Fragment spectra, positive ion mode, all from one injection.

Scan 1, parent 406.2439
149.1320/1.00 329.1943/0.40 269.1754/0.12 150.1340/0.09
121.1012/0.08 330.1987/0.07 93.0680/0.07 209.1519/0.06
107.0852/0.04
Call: Ion C19H36NO8+, likely [M+NH4]+ of C19H32O8; structure open. (p = 0.98). Eluted at 314 s.
Peaks: 107.0852 C8H11+; 121.1012 C9H13+; 149.1320 C11H17+; 209.1519 C13H21O2+ (C6H15NO6 lost); 269.1754 C15H25O4+ (C4H11NO4 lost); 329.1943 C17H29O6+ (C2H7NO2 lost)

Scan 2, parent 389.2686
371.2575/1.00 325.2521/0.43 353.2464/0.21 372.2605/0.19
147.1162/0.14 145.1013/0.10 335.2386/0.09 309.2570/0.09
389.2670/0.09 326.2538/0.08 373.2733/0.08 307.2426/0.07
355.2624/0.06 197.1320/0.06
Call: Ion formula C24H37O4+; adduct and structure open. Likely class: Steroids and steroid derivatives. (p = 1.00). Eluted at 306 s.
Peaks: 145.1013 C11H13+; 147.1162 C11H15+; 197.1320 C15H17+ (C9H20O4 lost); 307.2426 C23H31+ (CH6O4 lost); 309.2570 C23H33+ (CH4O4 lost); 325.2521 C23H33O+ (CH2O2 + H2O lost); 353.2464 C24H33O2+ (2 H2O lost); 371.2575 C24H35O3+ (H2O lost); 389.2670 C24H37O4+ (precursor)

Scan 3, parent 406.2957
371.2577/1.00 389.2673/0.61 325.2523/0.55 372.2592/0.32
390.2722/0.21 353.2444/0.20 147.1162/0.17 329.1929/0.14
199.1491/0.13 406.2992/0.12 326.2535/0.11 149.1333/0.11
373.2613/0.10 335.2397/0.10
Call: Ion C24H40NO4+, likely [M+NH4]+ of C24H36O4; structure open. Likely class: Steroids and steroid derivatives. (p = 0.96). Eluted at 306 s.
Structure candidates for C24H36O4 [M+NH4]+, most likely first: 0.40 3,12-Diketocholanic acid, CC(CCC(=O)O)C1CCC2C3CCC4CC(=O)CCC4(C)C3CC(=O)C12C; 0.03 3,7-Diketocholanic acid, CC(CCC(=O)O)C1CCC2C3C(=O)CC4CC(=O)CCC4(C)C3CCC12C; 0.57 not listed
Peaks: 147.1162 C11H15+; 325.2523 C23H33O+ (CH7NO3 lost); 371.2577 C24H35O3+ (H2O + NH3 lost); 389.2673 C24H37O4+ (NH3 lost); 406.2992 C24H40NO4+ (precursor)

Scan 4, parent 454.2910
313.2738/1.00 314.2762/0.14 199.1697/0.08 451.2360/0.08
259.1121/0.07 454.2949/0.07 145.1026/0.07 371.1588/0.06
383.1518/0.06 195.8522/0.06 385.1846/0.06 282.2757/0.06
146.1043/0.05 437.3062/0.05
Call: Fragments are those of a lysophosphatidylethanolamine. Mass fits LPE 16:0, C21H44NO7P, as [M+H]+. Eluted at 341 s.
Peaks: 199.1697 C12H23O2+; 313.2738 C19H37O3+ (C2H8NO4P lost); 454.2949 C21H45NO7P+ (precursor)

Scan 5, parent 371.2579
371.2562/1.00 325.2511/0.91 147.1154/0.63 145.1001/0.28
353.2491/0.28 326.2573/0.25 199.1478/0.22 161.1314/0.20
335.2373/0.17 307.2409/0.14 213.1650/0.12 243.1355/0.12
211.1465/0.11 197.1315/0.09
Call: Ion formula C24H35O3+; adduct and structure open. Likely class: Steroids and steroid derivatives. Possibly formed in the source. (p = 1.00). Eluted at 307 s.
Peaks: 145.1001 C11H13+; 161.1314 C12H17+; 197.1315 C15H17+ (C9H18O3 lost); 199.1478 C15H19+ (C9H16O3 lost); 211.1465 C16H19+ (C8H16O3 lost); 307.2409 C23H31+ (CH2O2 + H2O lost); 325.2511 C23H33O+ (CH2O2 lost); 335.2373 C24H31O+ (2 H2O lost); 353.2491 C24H33O2+ (H2O lost); 371.2562 C24H35O3+ (precursor)

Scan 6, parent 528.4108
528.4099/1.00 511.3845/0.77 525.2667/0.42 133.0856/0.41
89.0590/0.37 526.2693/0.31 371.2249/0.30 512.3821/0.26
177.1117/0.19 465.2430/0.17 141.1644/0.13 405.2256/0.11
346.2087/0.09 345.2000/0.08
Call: Ion C26H58NO9+, likely [M+NH4]+ of C26H54O9; structure open. Likely class: Organooxygen compounds. (p = 0.97). Eluted at 353 s.
Structure candidates for C26H54O9 [M+NH4]+, most likely first: 0.45 CCCCCCCCCCOCCOCCOCCOCCOCCOCCOCCOCCO; 0.05 CC(C)CCCCCCCOCCOCCOCCOCCOCCOCCOCCOCCO; 0.04 CCCCCC(CCC)COCCOCCOCCOCCOCCOCCOCCOCCO; 0.46 not listed
Peaks: 89.0590 C4H9O2+; 133.0856 C6H13O3+; 141.1644 C10H21+; 177.1117 C8H17O4+; 371.2249 C16H35O9+ (C10H23N lost); 511.3845 C26H55O9+ (NH3 lost); 528.4099 C26H58NO9+ (precursor)

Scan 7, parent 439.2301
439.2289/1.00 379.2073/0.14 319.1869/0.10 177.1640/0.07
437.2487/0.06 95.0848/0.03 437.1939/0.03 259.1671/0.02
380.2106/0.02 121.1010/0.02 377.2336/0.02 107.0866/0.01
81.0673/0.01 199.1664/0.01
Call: Ion C21H36NaO8+, likely [M+Na]+ of C21H36O8; structure open. (p = 0.97). Eluted at 342 s.
Peaks: 95.0848 C7H11+; 121.1010 C9H13+; 177.1640 C13H21+; 259.1671 C15H24NaO2+ (C6H12O6 lost); 319.1869 C17H28NaO4+ (C4H8O4 lost); 379.2073 C19H32NaO6+ (C2H4O2 lost); 439.2289 C21H36NaO8+ (precursor)

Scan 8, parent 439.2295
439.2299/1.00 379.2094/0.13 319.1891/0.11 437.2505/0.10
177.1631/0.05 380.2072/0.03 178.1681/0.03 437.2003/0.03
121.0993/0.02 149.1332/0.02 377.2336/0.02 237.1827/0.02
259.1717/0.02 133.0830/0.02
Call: Ion C21H36NaO8+, likely [M+Na]+ of C21H36O8; structure open. (p = 0.94). Eluted at 341 s.
Peaks: 149.1332 C11H17+; 177.1631 C13H21+; 237.1827 C13H26NaO2+; 379.2094 C19H32NaO6+ (C2H4O2 lost); 439.2299 C21H36NaO8+ (precursor)

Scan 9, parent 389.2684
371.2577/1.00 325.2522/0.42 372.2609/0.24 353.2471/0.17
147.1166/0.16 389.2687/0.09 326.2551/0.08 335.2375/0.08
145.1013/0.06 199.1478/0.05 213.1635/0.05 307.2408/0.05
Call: Ion formula C24H37O4+; adduct and structure open. Likely class: Steroids and steroid derivatives. (p = 1.00). Eluted at 308 s.
Peaks: 145.1013 C11H13+; 147.1166 C11H15+; 199.1478 C15H19+ (C9H18O4 lost); 213.1635 C16H21+ (C8H16O4 lost); 307.2408 C23H31+ (CH6O4 lost); 325.2522 C23H33O+ (CH2O2 + H2O lost); 335.2375 C24H31O+ (3 H2O lost); 353.2471 C24H33O2+ (2 H2O lost); 371.2577 C24H35O3+ (H2O lost); 389.2687 C24H37O4+ (precursor)

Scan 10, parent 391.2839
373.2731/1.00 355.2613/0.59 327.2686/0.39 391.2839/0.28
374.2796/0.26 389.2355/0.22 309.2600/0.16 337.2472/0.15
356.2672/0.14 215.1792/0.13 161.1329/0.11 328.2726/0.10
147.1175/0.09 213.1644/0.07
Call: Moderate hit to 12-Ketolithocholic acid, CC(CCC(=O)O)C1CCC2C3CCC4CC(O)CCC4(C)C3CC(=O)C12C; C24H38O4 as [M+H]+. The formula is firmer than the structure. Alternative with the same formula: 3a,7k-chenodeoxy-cholic-acid (CC(CCC(=O)O)C1CCC2C3C(=O)CC4CC(O)CCC4(C)C3CCC12C). Eluted at 292 s.
Peaks: 161.1329 C12H17+; 213.1644 C16H21+ (C8H18O4 lost); 215.1792 C16H23+ (C8H16O4 lost); 327.2686 C23H35O+ (CH2O2 + H2O lost); 355.2613 C24H35O2+ (2 H2O lost); 373.2731 C24H37O3+ (H2O lost); 374.2796 C24H38O3+•; 391.2839 C24H39O4+ (precursor)

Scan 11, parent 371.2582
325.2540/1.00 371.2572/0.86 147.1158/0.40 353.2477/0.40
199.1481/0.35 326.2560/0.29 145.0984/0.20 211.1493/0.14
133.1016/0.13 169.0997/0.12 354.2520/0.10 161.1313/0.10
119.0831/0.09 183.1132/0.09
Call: Ion formula C24H35O3+; adduct and structure open. Possibly formed in the source. (p = 1.00). Eluted at 306 s.
Peaks: 133.1016 C10H13+; 147.1158 C11H15+; 161.1313 C12H17+; 199.1481 C15H19+ (C9H16O3 lost); 325.2540 C23H33O+ (CH2O2 lost); 353.2477 C24H33O2+ (H2O lost); 371.2572 C24H35O3+ (precursor)

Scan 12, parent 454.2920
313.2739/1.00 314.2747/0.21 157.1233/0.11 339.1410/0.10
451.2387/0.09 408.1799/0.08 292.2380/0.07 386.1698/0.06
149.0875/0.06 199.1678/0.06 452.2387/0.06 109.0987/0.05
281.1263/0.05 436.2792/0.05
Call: Lipid: LPE 16:0 (C21H44NO7P, [M+H]+). The spectrum gives chain length, not branching or attachment site. Eluted at 342 s.
Peaks: 199.1678 C12H23O2+; 313.2739 C19H37O3+ (C2H8NO4P lost); 436.2792 C21H43NO6P+ (H2O lost)

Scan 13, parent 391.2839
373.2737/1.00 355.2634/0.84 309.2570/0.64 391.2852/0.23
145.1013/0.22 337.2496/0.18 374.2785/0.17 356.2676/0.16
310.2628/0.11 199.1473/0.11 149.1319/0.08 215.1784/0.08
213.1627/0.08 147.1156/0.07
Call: Neutral formula C24H38O4 ([M+H]+); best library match 12-Ketolithocholic acid, SMILES CC(CCC(=O)O)C1CCC2C3CCC4CC(O)CCC4(C)C3CC(=O)C12C. Eluted at 302 s.
Peaks: 145.1013 C11H13+; 147.1156 C11H15+; 149.1319 C11H17+; 199.1473 C15H19+ (C9H20O4 lost); 213.1627 C16H21+ (C8H18O4 lost); 215.1784 C16H23+ (C8H16O4 lost); 309.2570 C23H33+ (CH6O4 lost); 355.2634 C24H35O2+ (2 H2O lost); 373.2737 C24H37O3+ (H2O lost); 391.2852 C24H39O4+ (precursor)

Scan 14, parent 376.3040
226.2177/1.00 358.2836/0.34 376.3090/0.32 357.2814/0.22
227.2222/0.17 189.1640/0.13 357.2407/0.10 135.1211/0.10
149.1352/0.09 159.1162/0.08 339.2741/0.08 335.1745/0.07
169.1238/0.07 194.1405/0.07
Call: Not annotated. Eluted at 321 s.

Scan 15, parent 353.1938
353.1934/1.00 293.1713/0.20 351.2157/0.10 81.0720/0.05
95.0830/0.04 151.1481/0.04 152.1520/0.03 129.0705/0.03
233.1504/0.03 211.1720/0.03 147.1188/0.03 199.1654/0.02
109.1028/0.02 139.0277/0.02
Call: Ion C17H30NaO6+, likely [M+Na]+ of C17H30O6; structure open. (p = 0.94). Eluted at 333 s.
Structure candidates for C17H30O6 [M+Na]+, most likely first: 0.11 (3,7-diacetyloxy-2,8-dimethylnonan-5-yl) acetate, CC(=O)OC(CC(OC(C)=O)C(C)C)CC(OC(C)=O)C(C)C; 0.11 2,2-bis(acetyloxymethyl)nonyl acetate, CCCCCCCC(COC(C)=O)(COC(C)=O)COC(C)=O; 0.78 not listed
Peaks: 129.0705 C10H9+; 151.1481 C11H19+; 233.1504 C13H22NaO2+ (C4H8O4 lost); 293.1713 C15H26NaO4+ (C2H4O2 lost); 353.1934 C17H30NaO6+ (precursor)

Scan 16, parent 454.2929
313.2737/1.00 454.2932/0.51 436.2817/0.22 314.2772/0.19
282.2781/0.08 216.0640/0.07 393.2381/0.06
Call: lysophosphatidylethanolamine; LPE 16:0; C21H44NO7P; [M+H]+. Branching and the place of the chain on the backbone are not determined. Eluted at 349 s.
Peaks: 282.2781 C18H36NO+ (C3H9O6P lost); 313.2737 C19H37O3+ (C2H8NO4P lost); 393.2381 C19H38O6P+ (C2H7NO lost); 436.2817 C21H43NO6P+ (H2O lost); 454.2932 C21H45NO7P+ (precursor)

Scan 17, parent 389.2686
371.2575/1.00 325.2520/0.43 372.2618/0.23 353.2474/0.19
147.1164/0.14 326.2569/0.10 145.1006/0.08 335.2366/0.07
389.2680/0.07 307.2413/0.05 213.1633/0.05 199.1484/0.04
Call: Ion formula C24H37O4+; adduct and structure open. (p = 1.00). Eluted at 307 s.
Peaks: 145.1006 C11H13+; 147.1164 C11H15+; 199.1484 C15H19+ (C9H18O4 lost); 213.1633 C16H21+ (C8H16O4 lost); 307.2413 C23H31+ (CH6O4 lost); 325.2520 C23H33O+ (CH2O2 + H2O lost); 335.2366 C24H31O+ (3 H2O lost); 353.2474 C24H33O2+ (2 H2O lost); 371.2575 C24H35O3+ (H2O lost); 389.2680 C24H37O4+ (precursor)

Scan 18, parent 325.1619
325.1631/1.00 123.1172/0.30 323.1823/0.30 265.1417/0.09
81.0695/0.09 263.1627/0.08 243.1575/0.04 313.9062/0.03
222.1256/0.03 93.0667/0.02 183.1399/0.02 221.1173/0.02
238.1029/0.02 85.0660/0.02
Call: Ion C15H26NaO6+, likely [M+Na]+ of C15H26O6; structure open. (p = 0.95). Eluted at 298 s.
Structure candidates for C15H26O6 [M+Na]+, most likely first: 0.08 2,2-bis(acetyloxymethyl)heptyl acetate, CCCCCC(COC(C)=O)(COC(C)=O)COC(C)=O; 0.08 (3,6-diacetyloxy-2,4-dimethylheptyl) acetate, CC(=O)OCC(C)C(OC(C)=O)C(C)CC(C)OC(C)=O; 0.84 not listed
Peaks: 81.0695 C6H9+; 123.1172 C9H15+; 221.1173 C13H17O3+ (C2H9NaO3 lost); 263.1627 C14H24NaO3+ (CH2O3 lost); 325.1631 C15H26NaO6+ (precursor)

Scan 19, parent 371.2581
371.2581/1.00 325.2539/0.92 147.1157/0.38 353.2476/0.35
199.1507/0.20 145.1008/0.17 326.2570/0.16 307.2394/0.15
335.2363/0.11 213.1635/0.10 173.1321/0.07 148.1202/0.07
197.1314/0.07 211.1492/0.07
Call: Ion formula C24H35O3+; adduct and structure open. Possibly formed in the source. (p = 1.00). Eluted at 308 s.
Peaks: 145.1008 C11H13+; 147.1157 C11H15+; 173.1321 C13H17+ (C11H18O3 lost); 197.1314 C15H17+ (C9H18O3 lost); 213.1635 C16H21+ (C8H14O3 lost); 307.2394 C23H31+ (CH2O2 + H2O lost); 325.2539 C23H33O+ (CH2O2 lost); 335.2363 C24H31O+ (2 H2O lost); 353.2476 C24H33O2+ (H2O lost); 371.2581 C24H35O3+ (precursor)

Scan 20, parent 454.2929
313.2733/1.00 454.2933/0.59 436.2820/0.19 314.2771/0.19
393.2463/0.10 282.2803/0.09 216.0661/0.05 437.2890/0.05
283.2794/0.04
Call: LPE 16:0, C21H44NO7P, [M+H]+; lysophosphatidylethanolamine by its class-specific fragments. Branching and the place of the chain on the backbone are not determined. Eluted at 347 s.
Peaks: 282.2803 C18H36NO+ (C3H9O6P lost); 313.2733 C19H37O3+ (C2H8NO4P lost); 436.2820 C21H43NO6P+ (H2O lost); 454.2933 C21H45NO7P+ (precursor)

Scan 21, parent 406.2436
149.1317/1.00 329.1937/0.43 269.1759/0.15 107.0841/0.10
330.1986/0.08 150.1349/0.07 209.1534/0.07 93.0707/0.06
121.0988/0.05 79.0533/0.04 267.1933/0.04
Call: Ion C19H36NO8+, likely [M+NH4]+ of C19H32O8; structure open. (p = 0.97). Eluted at 313 s.
Peaks: 79.0533 C6H7+; 149.1317 C11H17+; 209.1534 C13H21O2+ (C6H15NO6 lost); 267.1933 C16H27O3+ (C3H9NO5 lost); 269.1759 C18H23NO+•; 329.1937 C17H29O6+ (C2H7NO2 lost)

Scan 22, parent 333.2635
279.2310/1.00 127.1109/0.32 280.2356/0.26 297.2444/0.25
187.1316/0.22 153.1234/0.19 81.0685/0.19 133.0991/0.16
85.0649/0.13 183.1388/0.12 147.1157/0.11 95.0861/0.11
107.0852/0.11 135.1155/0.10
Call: Ion C18H37O5+, likely [M+H]+ of C18H36O5; structure open. (p = 0.96). Eluted at 285 s.
Structure candidates for C18H36O5 [M+H]+, most likely first: 0.09 10,11,12-trihydroxyoctadecanoic acid, CCCCCCC(O)C(O)C(O)CCCCCCCCC(=O)O; 0.04 9,11,12-trihydroxyoctadecanoic acid, CCCCCCC(O)C(O)CC(O)CCCCCCCC(=O)O; 0.04 9,10,12-trihydroxyoctadecanoic acid, CCCCCCC(O)CC(O)C(O)CCCCCCCC(=O)O; 0.03 Isophloionolic acid, O=C(O)CCCCCCCC(O)C(O)CCCCCCCCO; 0.80 not listed
Peaks: 85.0649 C5H9O+; 95.0861 C7H11+; 107.0852 C8H11+; 127.1109 C8H15O+; 135.1155 C10H15+ (C8H22O5 lost); 147.1157 C11H15+ (C7H22O5 lost); 187.1316 C10H19O3+ (C8H18O2 lost); 279.2310 C18H31O2+ (3 H2O lost)

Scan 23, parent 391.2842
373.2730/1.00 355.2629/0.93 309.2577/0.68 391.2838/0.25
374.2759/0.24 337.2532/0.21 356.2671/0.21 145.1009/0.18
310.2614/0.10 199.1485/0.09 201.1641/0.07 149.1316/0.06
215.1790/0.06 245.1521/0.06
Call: Level 2: 12-Ketolithocholic acid | C24H38O4 | [M+H]+ | CC(CCC(=O)O)C1CCC2C3CCC4CC(O)CCC4(C)C3CC(=O)C12C. Eluted at 303 s.
Peaks: 145.1009 C11H13+; 149.1316 C11H17+; 199.1485 C15H19+ (C9H20O4 lost); 201.1641 C15H21+ (C9H18O4 lost); 215.1790 C16H23+ (C8H16O4 lost); 245.1521 C16H21O2+ (C8H18O2 lost); 309.2577 C23H33+ (CH6O4 lost); 337.2532 C24H33O+ (3 H2O lost); 355.2629 C24H35O2+ (2 H2O lost); 373.2730 C24H37O3+ (H2O lost); 391.2838 C24H39O4+ (precursor)

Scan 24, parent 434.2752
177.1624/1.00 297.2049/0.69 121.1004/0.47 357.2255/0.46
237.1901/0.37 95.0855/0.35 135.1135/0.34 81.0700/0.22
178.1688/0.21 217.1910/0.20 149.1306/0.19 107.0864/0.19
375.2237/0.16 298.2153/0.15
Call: Ion C21H40NO8+, likely [M+NH4]+ of C21H36O8; structure open. (p = 0.96). Eluted at 341 s.
Structure candidates for C21H36O8 [M+NH4]+, most likely first: 0.07 [7-acetyloxy-4,4-bis(3-acetyloxypropyl)heptyl] acetate, CC(=O)OCCCC(CCCOC(C)=O)(CCCOC(C)=O)CCCOC(C)=O; 0.05 [(2S,3S,4R)-2,3,4-triacetyloxytridecyl] acetate, CCCCCCCCCC(OC(C)=O)C(OC(C)=O)C(COC(C)=O)OC(C)=O; 0.88 not listed
Peaks: 81.0700 C6H9+; 95.0855 C7H11+; 121.1004 C9H13+; 177.1624 C13H21+; 297.2049 C17H29O4+ (C4H11NO4 lost); 298.2153 C20H28NO+ (CH12O7 lost); 357.2255 C19H33O6+ (C2H7NO2 lost)

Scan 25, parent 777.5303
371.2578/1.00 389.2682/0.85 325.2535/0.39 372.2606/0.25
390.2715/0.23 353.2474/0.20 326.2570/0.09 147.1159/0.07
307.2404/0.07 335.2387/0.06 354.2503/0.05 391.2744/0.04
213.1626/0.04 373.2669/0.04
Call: Ion formula C48H73O8+; adduct and structure open. (p = 1.00). Eluted at 308 s.
Peaks: 147.1159 C11H15+; 213.1626 C16H21+; 307.2404 C23H31+; 325.2535 C23H33O+; 353.2474 C24H33O2+; 371.2578 C24H35O3+; 389.2682 C24H37O4+

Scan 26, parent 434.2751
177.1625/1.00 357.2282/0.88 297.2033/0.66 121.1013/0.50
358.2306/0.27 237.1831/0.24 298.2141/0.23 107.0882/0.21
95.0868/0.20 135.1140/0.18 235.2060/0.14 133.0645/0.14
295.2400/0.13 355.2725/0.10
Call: Ion formula C21H40NO8+; adduct and structure open. (p = 1.00). Eluted at 342 s.
Peaks: 121.1013 C9H13+; 133.0645 C9H9O+; 177.1625 C13H21+; 235.2060 C16H27O+ (C5H13NO7 lost); 237.1831 C15H25O2+ (C6H15NO6 lost); 298.2141 C20H28NO+ (CH12O7 lost); 357.2282 C19H33O6+ (C2H7NO2 lost)

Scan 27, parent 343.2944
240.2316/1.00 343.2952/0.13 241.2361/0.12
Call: Ion formula C19H39N2O3+; adduct and structure open. Likely class: Carboxylic acids and derivatives. (p = 1.00). Eluted at 281 s.
Peaks: 240.2316 C15H30NO+ (C4H9NO2 lost); 343.2952 C19H39N2O3+ (precursor)

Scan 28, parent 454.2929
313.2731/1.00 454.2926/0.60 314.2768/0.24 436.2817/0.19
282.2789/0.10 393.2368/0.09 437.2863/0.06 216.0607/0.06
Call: [M+H]+ of LPE 16:0, C21H44NO7P (rule-based lipid annotation). Eluted at 348 s.
Peaks: 282.2789 C18H36NO+ (C3H9O6P lost); 313.2731 C19H37O3+ (C2H8NO4P lost); 393.2368 C19H38O6P+ (C2H7NO lost); 436.2817 C21H43NO6P+ (H2O lost); 454.2926 C21H45NO7P+ (precursor)

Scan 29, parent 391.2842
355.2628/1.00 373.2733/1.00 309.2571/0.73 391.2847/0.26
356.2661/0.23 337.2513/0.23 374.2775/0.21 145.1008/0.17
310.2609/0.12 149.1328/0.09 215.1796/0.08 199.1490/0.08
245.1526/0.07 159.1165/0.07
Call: 12-Ketolithocholic acid, C24H38O4, [M+H]+, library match (level 2). SMILES CC(CCC(=O)O)C1CCC2C3CCC4CC(O)CCC4(C)C3CC(=O)C12C. Eluted at 304 s.
Peaks: 145.1008 C11H13+; 149.1328 C11H17+; 215.1796 C16H23+ (C8H16O4 lost); 245.1526 C16H21O2+ (C8H18O2 lost); 309.2571 C23H33+ (CH6O4 lost); 337.2513 C24H33O+ (3 H2O lost); 355.2628 C24H35O2+ (2 H2O lost); 373.2733 C24H37O3+ (H2O lost); 391.2847 C24H39O4+ (precursor)

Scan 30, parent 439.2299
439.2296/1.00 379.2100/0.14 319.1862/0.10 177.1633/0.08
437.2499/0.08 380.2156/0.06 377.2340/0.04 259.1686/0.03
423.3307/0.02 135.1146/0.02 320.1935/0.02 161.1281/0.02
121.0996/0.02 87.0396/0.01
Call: Ion C21H36NaO8+, likely [M+Na]+ of C21H36O8; structure open. Likely class: Carboxylic acids and derivatives. (p = 0.95). Eluted at 343 s.
Peaks: 177.1633 C13H21+; 319.1862 C17H28NaO4+ (C4H8O4 lost); 439.2296 C21H36NaO8+ (precursor)

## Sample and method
Source: Homo sapiens
Instrument: maXis
Study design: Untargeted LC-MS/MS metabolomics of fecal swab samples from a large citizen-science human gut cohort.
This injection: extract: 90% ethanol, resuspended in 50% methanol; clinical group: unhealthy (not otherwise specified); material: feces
Title: AmericanGut3K dataset
